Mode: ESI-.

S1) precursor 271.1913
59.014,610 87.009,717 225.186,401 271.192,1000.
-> Composition C15H27O4-; not identified further. It comes off at 1017 s. Energy setting: 30.
Assigned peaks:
m/z 59.014 C2H3O2-
m/z 87.009 C3H3O3-
m/z 225.186 C14H25O2-
m/z 271.192 C15H27O4- (precursor)

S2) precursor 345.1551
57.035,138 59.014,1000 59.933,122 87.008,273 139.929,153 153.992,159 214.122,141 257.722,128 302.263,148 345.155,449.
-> Composition C16H25O8-; not identified further. It comes off at 1017 s. Energy setting: 30.
Assigned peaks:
m/z 57.035 C3H5O-
m/z 59.014 C2H3O2-
m/z 87.008 C3H3O3-
m/z 345.155 C16H25O8- (precursor)

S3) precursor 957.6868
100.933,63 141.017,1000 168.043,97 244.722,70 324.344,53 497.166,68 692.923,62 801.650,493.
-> Unassigned. It comes off at 1017 s. Energy setting: 30.

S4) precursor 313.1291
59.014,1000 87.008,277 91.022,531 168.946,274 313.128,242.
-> Composition C15H21O7-; not identified further. Another ion of the same compound would help confirm this. It comes off at 1018 s. Energy setting: 30.
Assigned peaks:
m/z 59.014 C2H3O2-
m/z 87.008 C3H3O3-
m/z 313.128 C15H21O7- (precursor)

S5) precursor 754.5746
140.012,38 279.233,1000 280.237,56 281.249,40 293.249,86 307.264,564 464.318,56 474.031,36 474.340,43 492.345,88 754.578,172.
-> C43H81NO7P-; most likely C43H82NO7P as [M-H]-. No structure assigned. Likely class: Glycerophospholipids. It comes off at 1016 s. Energy setting: 30.
Assigned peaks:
m/z 279.233 C18H31O2-
m/z 281.249 C18H33O2-
m/z 293.249 C19H33O2-
m/z 307.264 C20H35O2-
m/z 492.345 C25H51NO6P-
m/z 754.578 C43H81NO7P- (precursor)

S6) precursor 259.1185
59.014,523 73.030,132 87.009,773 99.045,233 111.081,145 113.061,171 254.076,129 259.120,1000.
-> Composition C12H19O6-; not identified further. It comes off at 1018 s. Energy setting: 30.
Assigned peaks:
m/z 59.014 C2H3O2-
m/z 73.030 C3H5O2-
m/z 87.009 C3H3O3-
m/z 99.045 C5H7O2-
m/z 111.081 C7H11O-
m/z 113.061 C6H9O2-
m/z 259.120 C12H19O6- (precursor)

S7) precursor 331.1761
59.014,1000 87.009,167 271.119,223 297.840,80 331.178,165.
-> Composition C16H27O7-; not identified further. It comes off at 1019 s. Energy setting: 30.
Assigned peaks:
m/z 59.014 C2H3O2-
m/z 87.009 C3H3O3-
m/z 271.119 C13H19O6-
m/z 331.178 C16H27O7- (precursor)

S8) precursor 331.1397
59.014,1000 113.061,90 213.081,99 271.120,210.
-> Composition C15H23O8-; not identified further. It comes off at 1016 s. Energy setting: 30.
Assigned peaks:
m/z 59.014 C2H3O2-
m/z 113.061 C6H9O2-

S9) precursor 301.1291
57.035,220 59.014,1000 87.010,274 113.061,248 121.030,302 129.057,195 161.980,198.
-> Composition C14H21O7-; not identified further. It comes off at 1017 s. Energy setting: 30.
Assigned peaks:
m/z 57.035 C3H5O-
m/z 59.014 C2H3O2-
m/z 87.010 C3H3O3-
m/z 113.061 C6H9O2-
m/z 121.030 C7H5O2-
m/z 161.980 C4H2O7-•

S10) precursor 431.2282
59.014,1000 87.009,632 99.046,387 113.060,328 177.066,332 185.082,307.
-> Composition C21H35O9-; not identified further. It comes off at 1017 s. Energy setting: 30.
Assigned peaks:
m/z 59.014 C2H3O2-
m/z 87.009 C3H3O3-
m/z 99.046 C5H7O2-
m/z 113.060 C6H9O2-
m/z 185.082 C9H13O4-

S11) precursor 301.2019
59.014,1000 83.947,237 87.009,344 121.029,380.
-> Composition C16H29O5-; not identified further. It comes off at 1016 s. Energy setting: 30.
Assigned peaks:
m/z 59.014 C2H3O2-
m/z 87.009 C3H3O3-
m/z 121.029 C7H5O2-

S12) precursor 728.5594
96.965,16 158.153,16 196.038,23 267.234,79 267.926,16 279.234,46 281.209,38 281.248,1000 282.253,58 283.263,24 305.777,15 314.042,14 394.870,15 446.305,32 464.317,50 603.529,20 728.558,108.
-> C41H79NO7P-; most likely C41H80NO7P as [M-H]-. No structure assigned. Likely class: Glycerophospholipids. It comes off at 1018 s. Energy setting: 30.
Assigned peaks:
m/z 267.234 C17H31O2-
m/z 279.234 C18H31O2-
m/z 281.248 C18H33O2-
m/z 728.558 C41H79NO7P- (precursor)

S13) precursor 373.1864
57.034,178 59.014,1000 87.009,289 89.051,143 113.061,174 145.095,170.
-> Composition C18H29O8-; not identified further. It comes off at 1018 s. Energy setting: 30.
Assigned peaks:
m/z 57.034 C3H5O-
m/z 59.014 C2H3O2-
m/z 87.009 C3H3O3-
m/z 113.061 C6H9O2-

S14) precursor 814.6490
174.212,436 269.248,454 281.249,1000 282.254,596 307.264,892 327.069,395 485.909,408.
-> Not annotated. It comes off at 1019 s. Energy setting: 30.

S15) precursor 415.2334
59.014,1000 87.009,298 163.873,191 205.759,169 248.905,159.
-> Composition C21H35O8-; not identified further. It comes off at 1018 s. Energy setting: 30.
Assigned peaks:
m/z 59.014 C2H3O2-
m/z 87.009 C3H3O3-

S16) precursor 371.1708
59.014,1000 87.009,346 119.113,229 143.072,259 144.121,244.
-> Composition C18H27O8-; not identified further. It comes off at 1018 s. Energy setting: 30.
Assigned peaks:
m/z 59.014 C2H3O2-
m/z 87.009 C3H3O3-
m/z 143.072 C7H11O3-

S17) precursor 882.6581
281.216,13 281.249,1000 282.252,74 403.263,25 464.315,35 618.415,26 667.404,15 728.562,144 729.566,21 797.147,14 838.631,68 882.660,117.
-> Unknown. It comes off at 1017 s. Energy setting: 30.

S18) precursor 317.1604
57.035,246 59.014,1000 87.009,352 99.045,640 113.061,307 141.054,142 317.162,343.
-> Composition C15H25O7-; not identified further. It comes off at 1016 s. Energy setting: 30.
Assigned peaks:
m/z 57.035 C3H5O-
m/z 59.014 C2H3O2-
m/z 87.009 C3H3O3-
m/z 99.045 C5H7O2-
m/z 113.061 C6H9O2-
m/z 317.162 C15H25O7- (precursor)

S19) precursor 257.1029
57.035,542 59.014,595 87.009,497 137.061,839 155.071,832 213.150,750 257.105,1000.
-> Composition C12H17O6-; not identified further. It comes off at 1016 s. Energy setting: 30.
Assigned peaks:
m/z 57.035 C3H5O-
m/z 59.014 C2H3O2-
m/z 87.009 C3H3O3-
m/z 137.061 C8H9O2-
m/z 155.071 C8H11O3-
m/z 257.105 C12H17O6- (precursor)

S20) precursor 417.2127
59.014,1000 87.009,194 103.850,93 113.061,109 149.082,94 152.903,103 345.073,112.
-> Composition C20H33O9-; not identified further. It comes off at 1018 s. Energy setting: 30.
Assigned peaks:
m/z 59.014 C2H3O2-
m/z 87.009 C3H3O3-
m/z 113.061 C6H9O2-
m/z 149.082 C6H13O4-

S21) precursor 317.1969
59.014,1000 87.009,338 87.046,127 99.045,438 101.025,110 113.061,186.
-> Composition C16H29O6-; not identified further. It comes off at 1016 s. Energy setting: 30.
Assigned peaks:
m/z 59.014 C2H3O2-
m/z 87.009 C3H3O3-
m/z 87.046 C4H7O2-
m/z 99.045 C5H7O2-
m/z 101.025 C4H5O3-
m/z 113.061 C6H9O2-

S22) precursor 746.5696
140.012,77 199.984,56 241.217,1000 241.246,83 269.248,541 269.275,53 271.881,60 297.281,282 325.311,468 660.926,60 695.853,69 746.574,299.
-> Lipid: PE 36:0 (C41H82NO8P, [M-H]-). It comes off at 1017 s. Energy setting: 30.
Assigned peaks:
m/z 140.012 C2H7NO4P-
m/z 241.217 C15H29O2-
m/z 269.248 C17H33O2-
m/z 325.311 C21H41O2-
m/z 746.574 C41H81NO8P- (precursor)

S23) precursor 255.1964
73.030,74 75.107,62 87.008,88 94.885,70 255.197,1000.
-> Composition C15H27O3-; not identified further. It comes off at 1018 s. Energy setting: 30.
Assigned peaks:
m/z 73.030 C3H5O2-
m/z 87.008 C3H3O3-
m/z 255.197 C15H27O3- (precursor)

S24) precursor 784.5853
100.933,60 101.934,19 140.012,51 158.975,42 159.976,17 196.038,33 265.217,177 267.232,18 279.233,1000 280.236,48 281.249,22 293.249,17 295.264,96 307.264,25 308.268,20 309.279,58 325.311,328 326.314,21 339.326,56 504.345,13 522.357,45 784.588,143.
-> PE 18:2_21:0, C44H84NO8P, [M-H]-; phosphatidylethanolamine by its class-specific fragments. It comes off at 1019 s. Energy setting: 30.
Assigned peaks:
m/z 140.012 C2H7NO4P-
m/z 265.217 C17H29O2-
m/z 279.233 C18H31O2-
m/z 295.264 C19H35O2-
m/z 309.279 C20H37O2-
m/z 325.311 C21H41O2-
m/z 339.326 C22H43O2-
m/z 522.357 C26H53NO7P-
m/z 784.588 C44H83NO8P- (precursor)

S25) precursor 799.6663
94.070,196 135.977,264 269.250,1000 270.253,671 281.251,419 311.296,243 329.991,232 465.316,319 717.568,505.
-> Not annotated. It comes off at 1017 s. Energy setting: 30.

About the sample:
Source: Caenorhabditis elegans
MS platform: Thermo Orbitrap ID-X Tribrid
Study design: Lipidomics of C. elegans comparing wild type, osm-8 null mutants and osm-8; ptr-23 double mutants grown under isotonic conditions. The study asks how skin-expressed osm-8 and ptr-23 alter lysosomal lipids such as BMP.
Sample: method: negative mode lipidomics, C18; material: whole worms (day 1 adults); genotype: osm-8(dr170) ptr-23(dr180) double mutant; time: day 1 adult; medium: NGM plates with OP50, 51 mM NaCl
Title: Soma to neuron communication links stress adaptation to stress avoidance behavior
